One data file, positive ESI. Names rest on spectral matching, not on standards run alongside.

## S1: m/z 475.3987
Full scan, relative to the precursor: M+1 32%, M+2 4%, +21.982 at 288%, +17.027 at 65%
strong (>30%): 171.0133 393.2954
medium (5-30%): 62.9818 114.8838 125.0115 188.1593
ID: No annotation. Eluted at 9.7 min.

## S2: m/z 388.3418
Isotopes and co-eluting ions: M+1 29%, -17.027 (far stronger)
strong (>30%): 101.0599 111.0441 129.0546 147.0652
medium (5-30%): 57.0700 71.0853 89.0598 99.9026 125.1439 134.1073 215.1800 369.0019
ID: Composition C22H46NO4+; not identified further. Eluted at 9.7 min.
Annotated peaks: m/z 57.0700 C4H9+; m/z 71.0853 C5H11+; m/z 101.0599 C5H9O2+; m/z 111.0441 C6H7O2+; m/z 129.0546 C6H9O3+; m/z 147.0652 C6H11O4+

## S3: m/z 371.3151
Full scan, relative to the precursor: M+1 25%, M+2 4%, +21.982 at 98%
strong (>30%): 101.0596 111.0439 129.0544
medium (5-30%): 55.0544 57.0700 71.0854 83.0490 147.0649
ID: Di(2-ethylhexyl) adipate, C22H42O4, [M+H]+, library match (level 2). SMILES CCCCC(CC)COC(=O)CCCCC(=O)OCC(CC)CCCC Regioisomers cannot be ruled out by MS2. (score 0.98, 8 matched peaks). Eluted at 9.8 min.
Annotated peaks: m/z 55.0544 C4H7+; m/z 57.0700 C4H9+ from *CCCC; m/z 71.0854 C5H11+; m/z 83.0490 C5H7O+; m/z 101.0596 C5H9O2+; m/z 111.0439 C6H7O2+; m/z 129.0544 C6H9O3+; m/z 147.0649 C6H11O4+

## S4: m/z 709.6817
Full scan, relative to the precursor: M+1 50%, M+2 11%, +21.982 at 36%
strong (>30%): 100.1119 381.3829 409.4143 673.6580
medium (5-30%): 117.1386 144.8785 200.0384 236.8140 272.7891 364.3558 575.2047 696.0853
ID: Ion C44H89N2O4+, likely [M+H]+ of C44H88N2O4; structure open. Eluted at 9.6 min.
Annotated peaks: m/z 100.1119 C6H14N+; m/z 117.1386 C6H17N2+; m/z 364.3558 C24H46NO+; m/z 381.3829 C24H49N2O+; m/z 409.4143 C26H53N2O+; m/z 673.6580 C44H85N2O2+

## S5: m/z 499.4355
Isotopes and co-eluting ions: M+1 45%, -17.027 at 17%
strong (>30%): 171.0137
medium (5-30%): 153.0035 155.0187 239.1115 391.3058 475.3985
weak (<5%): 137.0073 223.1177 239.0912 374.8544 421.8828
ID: Not annotated. Eluted at 9.8 min.

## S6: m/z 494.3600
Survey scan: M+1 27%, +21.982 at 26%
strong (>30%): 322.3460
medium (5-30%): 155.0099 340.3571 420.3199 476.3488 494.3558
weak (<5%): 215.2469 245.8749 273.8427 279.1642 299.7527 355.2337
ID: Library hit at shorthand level: LPE O-20:1 | C25H52NO6P | [M+H]+. Double-bond position and branching are not determined. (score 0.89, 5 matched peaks). Eluted at 9.5 min.
Annotated peaks: m/z 155.0099 C3H8O5P+; m/z 322.3460 C22H44N+; m/z 340.3571 C22H46NO+; m/z 494.3558 C25H53NO6P+ (precursor)

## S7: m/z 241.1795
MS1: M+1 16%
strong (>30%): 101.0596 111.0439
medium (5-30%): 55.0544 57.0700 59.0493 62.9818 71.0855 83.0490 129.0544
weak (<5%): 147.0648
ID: Composition C14H25O3+; not identified further. Eluted at 9.7 min.
Annotated peaks: m/z 55.0544 C4H7+; m/z 57.0700 C4H9+; m/z 59.0493 C3H7O+; m/z 71.0855 C5H11+; m/z 83.0490 C5H7O+; m/z 101.0596 C5H9O2+; m/z 111.0439 C6H7O2+; m/z 129.0544 C6H9O3+

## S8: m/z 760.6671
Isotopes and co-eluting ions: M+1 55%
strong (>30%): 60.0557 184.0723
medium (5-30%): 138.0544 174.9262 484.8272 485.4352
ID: Unassigned. Eluted at 9.9 min.

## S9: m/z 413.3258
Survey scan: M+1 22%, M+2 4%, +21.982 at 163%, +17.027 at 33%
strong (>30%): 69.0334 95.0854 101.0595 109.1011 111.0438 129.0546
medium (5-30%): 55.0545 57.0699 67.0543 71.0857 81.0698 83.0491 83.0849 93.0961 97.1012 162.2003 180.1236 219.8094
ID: Composition C24H45O5+; not identified further. Eluted at 9.4 min.
Annotated peaks: m/z 55.0545 C4H7+; m/z 57.0699 C4H9+; m/z 67.0543 C5H7+; m/z 69.0334 C4H5O+; m/z 71.0857 C5H11+; m/z 81.0698 C6H9+; m/z 83.0491 C5H7O+; m/z 83.0849 C6H11+; m/z 95.0854 C7H11+; m/z 97.1012 C7H13+; m/z 101.0595 C5H9O2+; m/z 109.1011 C8H13+; m/z 111.0438 C6H7O2+; m/z 129.0546 C6H9O3+
Ranked candidates: Sorbitan stearate, CCCCCCCCCCCCCCCCCC(=O)OCC(O)C1OCC(O)C1O as [M+H-H2O]+, p=30%; CCCCCCCCCCCCCCCCCC(=O)OC1COC2C(O)COC12 as [M+H]+, p=14%; CC(C)CCCCCCCCCCCCCCC(=O)OC1COC2C(O)COC12 as [M+H]+, p=10%; not listed, p=46%

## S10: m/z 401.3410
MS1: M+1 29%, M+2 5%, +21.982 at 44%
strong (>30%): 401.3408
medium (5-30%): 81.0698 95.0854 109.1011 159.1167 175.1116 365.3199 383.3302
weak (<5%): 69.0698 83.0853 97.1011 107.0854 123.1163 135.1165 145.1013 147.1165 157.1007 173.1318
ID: Putatively 7-Oxocholesterol (C27H44O2, [M+H]+): C(CC(C)C)CC(C)C1CCC2C3C(=O)C=C4CC(O)CCC4(C)C3CCC12C. Eluted at 9.5 min.
Annotated peaks: m/z 69.0698 C5H9+; m/z 81.0698 C6H9+; m/z 83.0853 C6H11+; m/z 95.0854 C7H11+; m/z 107.0854 C8H11+; m/z 109.1011 C8H13+; m/z 123.1163 C9H15+; m/z 135.1165 C10H15+; m/z 145.1013 C11H13+; m/z 147.1165 C11H15+; m/z 157.1007 C12H13+; m/z 159.1167 C12H15+; m/z 173.1318 C13H17+; m/z 175.1116 C12H15O+; m/z 365.3199 C27H41+; m/z 383.3302 C27H43O+; m/z 401.3408 C27H45O2+ (precursor)

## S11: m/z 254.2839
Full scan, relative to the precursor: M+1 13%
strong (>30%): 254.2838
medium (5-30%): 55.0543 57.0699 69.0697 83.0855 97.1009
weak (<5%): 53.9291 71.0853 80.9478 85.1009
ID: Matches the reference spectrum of 2-methyl-6-undecylpiperidine. Formula C17H35N, ion [M+H]+, structure CCCCCCCCCCCC1CCCC(C)N1. Branching and double-bond position are not determined by this spectrum. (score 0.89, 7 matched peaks). Eluted at 9.7 min.
Annotated peaks: m/z 55.0543 C4H7+; m/z 57.0699 C4H9+; m/z 69.0697 C5H9+; m/z 71.0853 C5H11+; m/z 83.0855 C6H11+; m/z 85.1009 C6H13+; m/z 97.1009 C7H13+; m/z 254.2838 C17H36N+ (precursor)

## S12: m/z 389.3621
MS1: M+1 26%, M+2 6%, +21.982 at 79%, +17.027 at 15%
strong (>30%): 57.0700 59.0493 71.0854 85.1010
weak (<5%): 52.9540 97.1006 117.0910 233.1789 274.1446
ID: Ion C23H49O4+, likely [M+H]+ of C23H48O4; structure open. Eluted at 9.6 min.
Annotated peaks: m/z 57.0700 C4H9+; m/z 59.0493 C3H7O+; m/z 71.0854 C5H11+; m/z 85.1010 C6H13+; m/z 97.1006 C7H13+
Ranked candidates for C23H48O4 [M+H]+: CCCCCCCCCCCCCCOCC(C)OCC(C)OCC(C)O, p=18%; 2-[2-(2-tetradecoxypropoxy)propoxy]propan-1-ol, CCCCCCCCCCCCCCOC(C)COC(C)COC(C)CO, p=6%; not listed, p=76%

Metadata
Source: Homo sapiens
Instrument: Thermo Q Exactive Orbitrap
Preparation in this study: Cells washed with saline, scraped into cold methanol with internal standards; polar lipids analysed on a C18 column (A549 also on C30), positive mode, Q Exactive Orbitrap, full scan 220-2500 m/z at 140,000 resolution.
Strain: A549
Material: lung cancer cells
Genotype: wild type
Treatment: 13C3 serine tracer
Method: reversed phase C18, positive mode
Time: 24 hours
Study: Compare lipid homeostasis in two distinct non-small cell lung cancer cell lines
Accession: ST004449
